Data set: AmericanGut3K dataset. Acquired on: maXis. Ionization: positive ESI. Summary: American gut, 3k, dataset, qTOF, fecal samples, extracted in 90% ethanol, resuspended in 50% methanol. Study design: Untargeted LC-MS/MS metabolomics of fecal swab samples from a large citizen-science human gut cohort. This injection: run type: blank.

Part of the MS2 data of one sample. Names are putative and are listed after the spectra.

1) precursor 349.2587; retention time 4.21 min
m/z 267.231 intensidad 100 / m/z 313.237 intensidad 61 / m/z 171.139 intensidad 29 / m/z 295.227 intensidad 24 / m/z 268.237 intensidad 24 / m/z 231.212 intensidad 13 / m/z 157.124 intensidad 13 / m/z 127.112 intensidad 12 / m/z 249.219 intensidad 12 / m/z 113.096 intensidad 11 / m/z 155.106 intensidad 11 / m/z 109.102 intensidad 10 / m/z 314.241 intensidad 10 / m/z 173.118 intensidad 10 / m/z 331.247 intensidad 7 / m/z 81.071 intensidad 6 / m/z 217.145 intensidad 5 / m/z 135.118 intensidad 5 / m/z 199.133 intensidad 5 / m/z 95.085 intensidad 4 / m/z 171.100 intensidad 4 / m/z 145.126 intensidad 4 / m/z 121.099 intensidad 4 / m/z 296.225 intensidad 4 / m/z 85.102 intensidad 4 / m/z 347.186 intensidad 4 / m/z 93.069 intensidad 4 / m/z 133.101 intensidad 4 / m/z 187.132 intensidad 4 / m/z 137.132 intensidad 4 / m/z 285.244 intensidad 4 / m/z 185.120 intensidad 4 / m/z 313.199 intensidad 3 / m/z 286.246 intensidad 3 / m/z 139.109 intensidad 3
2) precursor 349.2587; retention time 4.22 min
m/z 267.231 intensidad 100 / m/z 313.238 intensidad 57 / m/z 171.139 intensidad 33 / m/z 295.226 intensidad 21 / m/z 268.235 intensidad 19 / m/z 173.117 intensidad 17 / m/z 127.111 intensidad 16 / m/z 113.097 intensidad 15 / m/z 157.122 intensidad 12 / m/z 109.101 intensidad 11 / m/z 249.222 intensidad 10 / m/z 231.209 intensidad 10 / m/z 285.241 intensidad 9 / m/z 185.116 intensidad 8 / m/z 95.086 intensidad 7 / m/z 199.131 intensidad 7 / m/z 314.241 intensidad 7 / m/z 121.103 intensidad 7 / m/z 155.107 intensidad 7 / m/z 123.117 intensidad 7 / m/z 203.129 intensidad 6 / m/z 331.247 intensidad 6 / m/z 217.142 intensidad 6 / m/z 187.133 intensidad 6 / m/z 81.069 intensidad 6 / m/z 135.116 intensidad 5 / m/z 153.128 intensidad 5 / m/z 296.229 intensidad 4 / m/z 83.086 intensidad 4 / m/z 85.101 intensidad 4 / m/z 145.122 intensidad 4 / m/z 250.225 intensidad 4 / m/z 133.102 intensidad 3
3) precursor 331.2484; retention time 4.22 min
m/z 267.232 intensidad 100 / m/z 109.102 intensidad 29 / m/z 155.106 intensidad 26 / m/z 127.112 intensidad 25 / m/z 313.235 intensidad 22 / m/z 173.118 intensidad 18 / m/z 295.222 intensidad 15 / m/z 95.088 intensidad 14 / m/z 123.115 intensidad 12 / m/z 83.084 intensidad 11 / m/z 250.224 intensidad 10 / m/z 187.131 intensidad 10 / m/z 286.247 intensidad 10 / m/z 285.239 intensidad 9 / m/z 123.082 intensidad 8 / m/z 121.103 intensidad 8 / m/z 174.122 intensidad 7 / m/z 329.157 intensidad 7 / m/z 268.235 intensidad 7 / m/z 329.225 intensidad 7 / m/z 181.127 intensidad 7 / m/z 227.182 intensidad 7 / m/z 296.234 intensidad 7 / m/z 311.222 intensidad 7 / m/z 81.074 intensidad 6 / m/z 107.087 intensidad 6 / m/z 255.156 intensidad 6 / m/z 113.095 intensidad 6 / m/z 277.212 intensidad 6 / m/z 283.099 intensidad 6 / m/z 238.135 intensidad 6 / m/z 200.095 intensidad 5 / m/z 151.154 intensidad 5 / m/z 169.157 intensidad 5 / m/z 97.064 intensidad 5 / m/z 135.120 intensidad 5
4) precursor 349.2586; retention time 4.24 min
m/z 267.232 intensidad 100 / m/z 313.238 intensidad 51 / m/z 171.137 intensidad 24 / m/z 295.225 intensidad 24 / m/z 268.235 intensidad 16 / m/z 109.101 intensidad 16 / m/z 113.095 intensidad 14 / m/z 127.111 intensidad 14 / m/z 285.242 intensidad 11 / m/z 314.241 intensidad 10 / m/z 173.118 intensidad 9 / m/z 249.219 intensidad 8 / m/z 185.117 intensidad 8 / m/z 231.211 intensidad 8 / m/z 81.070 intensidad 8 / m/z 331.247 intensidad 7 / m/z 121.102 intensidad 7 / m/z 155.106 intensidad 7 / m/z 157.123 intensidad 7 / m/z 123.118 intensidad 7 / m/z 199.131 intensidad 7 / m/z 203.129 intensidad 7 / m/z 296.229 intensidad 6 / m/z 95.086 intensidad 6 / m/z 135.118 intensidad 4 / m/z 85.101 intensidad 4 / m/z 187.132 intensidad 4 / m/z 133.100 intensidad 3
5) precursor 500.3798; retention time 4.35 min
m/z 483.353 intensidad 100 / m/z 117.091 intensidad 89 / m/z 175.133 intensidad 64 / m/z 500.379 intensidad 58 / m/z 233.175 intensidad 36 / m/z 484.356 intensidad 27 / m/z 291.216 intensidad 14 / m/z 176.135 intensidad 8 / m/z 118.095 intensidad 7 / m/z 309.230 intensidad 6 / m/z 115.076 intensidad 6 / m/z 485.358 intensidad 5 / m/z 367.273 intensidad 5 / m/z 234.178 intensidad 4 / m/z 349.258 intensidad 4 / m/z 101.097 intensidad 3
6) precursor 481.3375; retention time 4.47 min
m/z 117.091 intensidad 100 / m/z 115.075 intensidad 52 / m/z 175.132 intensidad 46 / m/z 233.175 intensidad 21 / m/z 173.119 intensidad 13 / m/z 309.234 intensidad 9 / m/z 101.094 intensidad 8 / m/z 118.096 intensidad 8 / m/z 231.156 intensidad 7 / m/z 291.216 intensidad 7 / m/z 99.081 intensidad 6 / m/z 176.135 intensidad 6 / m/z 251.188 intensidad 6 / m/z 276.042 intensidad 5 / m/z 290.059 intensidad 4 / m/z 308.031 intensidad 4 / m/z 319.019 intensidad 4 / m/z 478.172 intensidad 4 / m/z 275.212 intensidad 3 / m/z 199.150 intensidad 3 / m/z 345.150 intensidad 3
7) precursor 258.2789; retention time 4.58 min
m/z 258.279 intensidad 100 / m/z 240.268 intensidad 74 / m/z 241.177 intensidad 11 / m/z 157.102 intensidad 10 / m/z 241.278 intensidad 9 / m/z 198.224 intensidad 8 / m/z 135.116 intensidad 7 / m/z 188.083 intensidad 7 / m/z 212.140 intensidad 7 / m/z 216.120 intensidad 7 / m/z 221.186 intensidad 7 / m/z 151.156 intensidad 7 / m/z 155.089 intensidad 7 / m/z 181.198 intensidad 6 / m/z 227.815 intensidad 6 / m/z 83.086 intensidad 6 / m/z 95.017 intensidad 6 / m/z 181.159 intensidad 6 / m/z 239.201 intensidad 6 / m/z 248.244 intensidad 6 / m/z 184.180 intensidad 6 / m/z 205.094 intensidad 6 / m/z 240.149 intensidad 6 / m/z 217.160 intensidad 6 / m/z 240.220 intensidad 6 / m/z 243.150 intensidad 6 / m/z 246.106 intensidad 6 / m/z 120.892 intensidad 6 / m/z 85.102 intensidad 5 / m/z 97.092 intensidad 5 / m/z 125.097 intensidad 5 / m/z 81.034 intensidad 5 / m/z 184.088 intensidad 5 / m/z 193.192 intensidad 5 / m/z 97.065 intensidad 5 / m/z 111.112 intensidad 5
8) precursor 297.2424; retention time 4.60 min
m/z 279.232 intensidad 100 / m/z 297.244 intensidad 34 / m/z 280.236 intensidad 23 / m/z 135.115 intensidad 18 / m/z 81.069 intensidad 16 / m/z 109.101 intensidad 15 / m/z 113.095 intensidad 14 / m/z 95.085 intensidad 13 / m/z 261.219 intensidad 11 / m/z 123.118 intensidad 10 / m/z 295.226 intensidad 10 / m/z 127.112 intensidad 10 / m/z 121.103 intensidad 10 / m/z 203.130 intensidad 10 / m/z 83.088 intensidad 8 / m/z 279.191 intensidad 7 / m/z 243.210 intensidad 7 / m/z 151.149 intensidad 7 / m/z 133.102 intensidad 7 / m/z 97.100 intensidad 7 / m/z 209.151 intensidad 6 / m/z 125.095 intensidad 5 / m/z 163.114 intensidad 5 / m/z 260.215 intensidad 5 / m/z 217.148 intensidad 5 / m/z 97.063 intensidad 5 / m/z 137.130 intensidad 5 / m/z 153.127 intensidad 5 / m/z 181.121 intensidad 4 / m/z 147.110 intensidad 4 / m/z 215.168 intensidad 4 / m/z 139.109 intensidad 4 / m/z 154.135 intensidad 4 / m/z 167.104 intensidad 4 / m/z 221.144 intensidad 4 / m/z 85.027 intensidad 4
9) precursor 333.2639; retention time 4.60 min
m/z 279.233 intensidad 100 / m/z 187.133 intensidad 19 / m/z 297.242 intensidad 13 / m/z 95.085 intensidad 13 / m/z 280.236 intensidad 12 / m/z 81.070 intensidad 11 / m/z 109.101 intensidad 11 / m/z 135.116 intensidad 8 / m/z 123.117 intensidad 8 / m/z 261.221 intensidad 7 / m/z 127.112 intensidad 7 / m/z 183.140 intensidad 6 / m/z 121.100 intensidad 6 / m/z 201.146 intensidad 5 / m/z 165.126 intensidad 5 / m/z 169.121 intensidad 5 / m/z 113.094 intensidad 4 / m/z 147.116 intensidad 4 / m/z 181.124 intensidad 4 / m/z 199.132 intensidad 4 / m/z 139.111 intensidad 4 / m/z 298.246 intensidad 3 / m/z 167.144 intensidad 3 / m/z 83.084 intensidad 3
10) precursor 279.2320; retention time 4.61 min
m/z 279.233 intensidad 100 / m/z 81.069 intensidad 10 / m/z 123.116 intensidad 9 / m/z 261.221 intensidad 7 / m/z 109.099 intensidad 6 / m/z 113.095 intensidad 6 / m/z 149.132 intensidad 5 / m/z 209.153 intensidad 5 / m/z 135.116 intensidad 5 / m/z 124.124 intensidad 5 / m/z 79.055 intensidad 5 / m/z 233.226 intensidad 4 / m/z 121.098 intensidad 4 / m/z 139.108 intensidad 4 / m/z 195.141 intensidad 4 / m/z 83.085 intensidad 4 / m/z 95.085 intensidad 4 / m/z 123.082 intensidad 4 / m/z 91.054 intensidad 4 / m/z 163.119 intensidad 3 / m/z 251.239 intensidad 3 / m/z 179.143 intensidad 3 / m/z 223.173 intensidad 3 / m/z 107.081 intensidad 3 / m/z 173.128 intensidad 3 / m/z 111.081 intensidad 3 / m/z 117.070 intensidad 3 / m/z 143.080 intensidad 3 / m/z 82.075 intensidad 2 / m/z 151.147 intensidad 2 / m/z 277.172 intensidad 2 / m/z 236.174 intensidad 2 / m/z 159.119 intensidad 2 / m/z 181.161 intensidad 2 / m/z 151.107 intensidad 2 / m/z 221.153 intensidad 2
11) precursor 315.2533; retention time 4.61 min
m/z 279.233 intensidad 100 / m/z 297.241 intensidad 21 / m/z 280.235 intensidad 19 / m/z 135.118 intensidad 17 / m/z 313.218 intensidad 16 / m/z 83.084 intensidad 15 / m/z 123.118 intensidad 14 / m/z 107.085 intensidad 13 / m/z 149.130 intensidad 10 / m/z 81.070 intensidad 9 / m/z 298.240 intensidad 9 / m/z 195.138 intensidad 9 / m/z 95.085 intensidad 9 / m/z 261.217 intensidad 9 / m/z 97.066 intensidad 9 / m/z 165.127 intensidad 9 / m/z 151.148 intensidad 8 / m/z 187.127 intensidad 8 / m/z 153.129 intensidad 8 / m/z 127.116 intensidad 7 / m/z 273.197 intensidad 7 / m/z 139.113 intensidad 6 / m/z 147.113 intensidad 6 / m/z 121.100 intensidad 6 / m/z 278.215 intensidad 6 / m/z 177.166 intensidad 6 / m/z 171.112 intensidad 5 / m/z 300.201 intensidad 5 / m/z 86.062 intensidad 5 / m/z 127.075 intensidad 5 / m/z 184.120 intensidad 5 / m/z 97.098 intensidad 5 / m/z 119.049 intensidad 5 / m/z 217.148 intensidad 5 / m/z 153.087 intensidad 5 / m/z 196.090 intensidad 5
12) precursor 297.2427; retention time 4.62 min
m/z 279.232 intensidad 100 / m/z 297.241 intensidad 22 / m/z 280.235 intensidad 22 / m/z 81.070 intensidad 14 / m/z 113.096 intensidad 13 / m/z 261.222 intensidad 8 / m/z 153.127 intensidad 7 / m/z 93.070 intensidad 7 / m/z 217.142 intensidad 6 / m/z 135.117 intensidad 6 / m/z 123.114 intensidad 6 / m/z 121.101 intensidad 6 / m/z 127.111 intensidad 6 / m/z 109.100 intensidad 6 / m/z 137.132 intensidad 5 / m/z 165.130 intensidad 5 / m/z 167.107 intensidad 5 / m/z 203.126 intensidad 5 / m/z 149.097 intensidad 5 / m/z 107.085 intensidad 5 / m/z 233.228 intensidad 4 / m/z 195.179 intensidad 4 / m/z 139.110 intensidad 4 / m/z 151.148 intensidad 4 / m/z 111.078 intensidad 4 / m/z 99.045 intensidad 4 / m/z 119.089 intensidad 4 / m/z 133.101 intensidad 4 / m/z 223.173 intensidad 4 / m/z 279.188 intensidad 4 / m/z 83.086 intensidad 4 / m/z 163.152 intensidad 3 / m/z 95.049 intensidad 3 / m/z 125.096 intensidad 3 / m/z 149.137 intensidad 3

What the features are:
1 (349.2587): C18H37O6+; most likely C18H36O6 as [M+H]+. No structure assigned. Likely class: Fatty Acyls.
Peaks:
81.071 C6H9+
95.085 C7H11+
113.096 C7H13O+
127.112 C8H15O+
155.106 C9H15O2+
171.100 C9H15O3+
171.139 C10H19O2+
173.118 C9H17O3+
267.231 C17H31O2+ (loss of CH6O4)
295.227 C18H31O3+ (loss of 3 H2O)
313.237 C18H33O4+ (loss of 2 H2O)
331.247 C18H35O5+ (loss of H2O)
2 (349.2587): C18H37O6+; most likely C18H36O6 as [M+H]+. No structure assigned. Likely class: Fatty Acyls.
Peaks:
81.069 C6H9+
83.086 C6H11+
95.086 C7H11+
109.101 C8H13+
113.097 C7H13O+
123.117 C9H15+
127.111 C8H15O+
135.116 C10H15+
153.128 C10H17O+
157.122 C9H17O2+
173.117 C9H17O3+
185.116 C10H17O3+
187.133 C10H19O3+
217.142 C11H21O4+
231.209 C17H27+
249.222 C17H29O+
267.231 C17H31O2+ (loss of CH6O4)
285.241 C17H33O3+ (loss of CH2O2 + H2O)
295.226 C18H31O3+ (loss of 3 H2O)
313.238 C18H33O4+ (loss of 2 H2O)
331.247 C18H35O5+ (loss of H2O)
3 (331.2484): Composition C18H35O5+; not identified further.
Peaks:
97.064 C6H9O+
109.102 C8H13+
113.095 C7H13O+
127.112 C8H15O+
155.106 C9H15O2+
173.118 C9H17O3+
187.131 C10H19O3+
267.232 C17H31O2+ (loss of CH2O2 + H2O)
313.235 C18H33O4+ (loss of H2O)
4 (349.2586): C18H37O6+; most likely C18H36O6 as [M+H]+. No structure assigned. Likely class: Fatty Acyls. Estimated probability 0.99.
Peaks:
81.070 C6H9+
85.101 C6H13+
95.086 C7H11+
109.101 C8H13+
127.111 C8H15O+
135.118 C10H15+
155.106 C9H15O2+
157.123 C9H17O2+
171.137 C10H19O2+
185.117 C10H17O3+
231.211 C17H27+
267.232 C17H31O2+ (loss of CH6O4)
285.242 C17H33O3+ (loss of CH2O2 + H2O)
295.225 C18H31O3+ (loss of 3 H2O)
313.238 C18H33O4+ (loss of 2 H2O)
331.247 C18H35O5+ (loss of H2O)
5 (500.3798): PPG (8), CC(O)COC(C)COC(C)COC(C)COC(C)COC(C)COC(C)COC(C)CO or a close isomer (C24H50O9, [M+NH4]+). Likely class: Organooxygen compounds.
Peaks:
117.091 C6H13O2+
175.133 C9H19O3+
233.175 C12H25O4+
483.353 C24H51O9+ (loss of NH3)
500.379 C24H54NO9+ precursor
Ranked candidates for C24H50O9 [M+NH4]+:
PPG (8), CC(O)COC(C)COC(C)COC(C)COC(C)COC(C)COC(C)COC(C)CO 46%
CC(O)COC(C)COC(C)COC(C)COCC(C)OCC(C)OCC(C)OCC(C)O 8%
OCCCOCCCOCCCOCCCOCCCOCCCOCCCOCCCO 4%
none of these 42%
6 (481.3375): Composition C24H49O9+; not identified further. Estimated probability 0.93.
Peaks:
99.081 C6H11O+
115.075 C6H11O2+
117.091 C6H13O2+
175.132 C9H19O3+
233.175 C12H25O4+
291.216 C15H31O5+
7 (258.2789): Composition C16H36NO+; not identified further.
Peaks:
83.086 C6H11+
240.268 C16H34N+ (loss of H2O)
258.279 C16H36NO+ precursor
8 (297.2424): Composition C18H33O3+; not identified further. Estimated probability 1.00.
Peaks:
81.069 C6H9+
95.085 C7H11+
97.100 C7H13+
109.101 C8H13+
113.095 C7H13O+
127.112 C8H15O+
133.102 C10H13+
153.127 C10H17O+
181.121 C11H17O2+
243.210 C18H27+ (loss of 3 H2O)
279.232 C18H31O2+ (loss of H2O)
297.244 C18H33O3+ precursor
9 (333.2639): C18H37O5+; most likely C18H36O5 as [M+H]+. No structure assigned. Likely class: Fatty Acyls. Estimated probability 0.98.
Peaks:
81.070 C6H9+
95.085 C7H11+
109.101 C8H13+
121.100 C9H13+
123.117 C9H15+
127.112 C8H15O+
135.116 C10H15+
147.116 C11H15+
165.126 C11H17O+
169.121 C10H17O2+
187.133 C10H19O3+
261.221 C18H29O+ (loss of H8O4)
279.233 C18H31O2+ (loss of 3 H2O)
297.242 C18H33O3+ (loss of 2 H2O)
Ranked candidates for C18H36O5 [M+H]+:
10,11,12-trihydroxyoctadecanoic acid, CCCCCCC(O)C(O)C(O)CCCCCCCCC(=O)O 9%
9,11,12-trihydroxyoctadecanoic acid, CCCCCCC(O)C(O)CC(O)CCCCCCCC(=O)O 4%
9,10,12-trihydroxyoctadecanoic acid, CCCCCCC(O)CC(O)C(O)CCCCCCCC(=O)O 4%
Isophloionolic acid, O=C(O)CCCCCCCC(O)C(O)CCCCCCCCO 3%
none of these 80%
10 (279.2320): Composition C18H31O2+; not identified further.
Peaks:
79.055 C6H7+
81.069 C6H9+
83.085 C6H11+
91.054 C7H7+
95.085 C7H11+
113.095 C7H13O+
117.070 C9H9+
123.116 C9H15+
135.116 C10H15+
149.132 C11H17+
151.147 C11H19+
179.143 C12H19O+
209.153 C13H21O2+ (loss of C5H10)
221.153 C14H21O2+ (loss of C4H10)
233.226 C17H29+ (loss of CH2O2)
261.221 C18H29O+ (loss of H2O)
279.233 C18H31O2+ precursor
11 (315.2533): Composition C18H35O4+; not identified further. Estimated probability 0.99.
Peaks:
81.070 C6H9+
83.084 C6H11+
95.085 C7H11+
107.085 C8H11+
119.049 C8H7O+
121.100 C9H13+
123.118 C9H15+
127.075 C7H11O2+
135.118 C10H15+
151.148 C11H19+
165.127 C11H17O+
279.233 C18H31O2+ (loss of 2 H2O)
297.241 C18H33O3+ (loss of H2O)
12 (297.2427): Composition C18H33O3+; not identified further.
Peaks:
81.070 C6H9+
93.070 C7H9+
107.085 C8H11+
109.100 C8H13+
113.096 C7H13O+
121.101 C9H13+
127.111 C8H15O+
135.117 C10H15+
137.132 C10H17+
151.148 C11H19+
153.127 C10H17O+
167.107 C10H15O2+
261.222 C18H29O+ (loss of 2 H2O)
279.232 C18H31O2+ (loss of H2O)
297.241 C18H33O3+ precursor
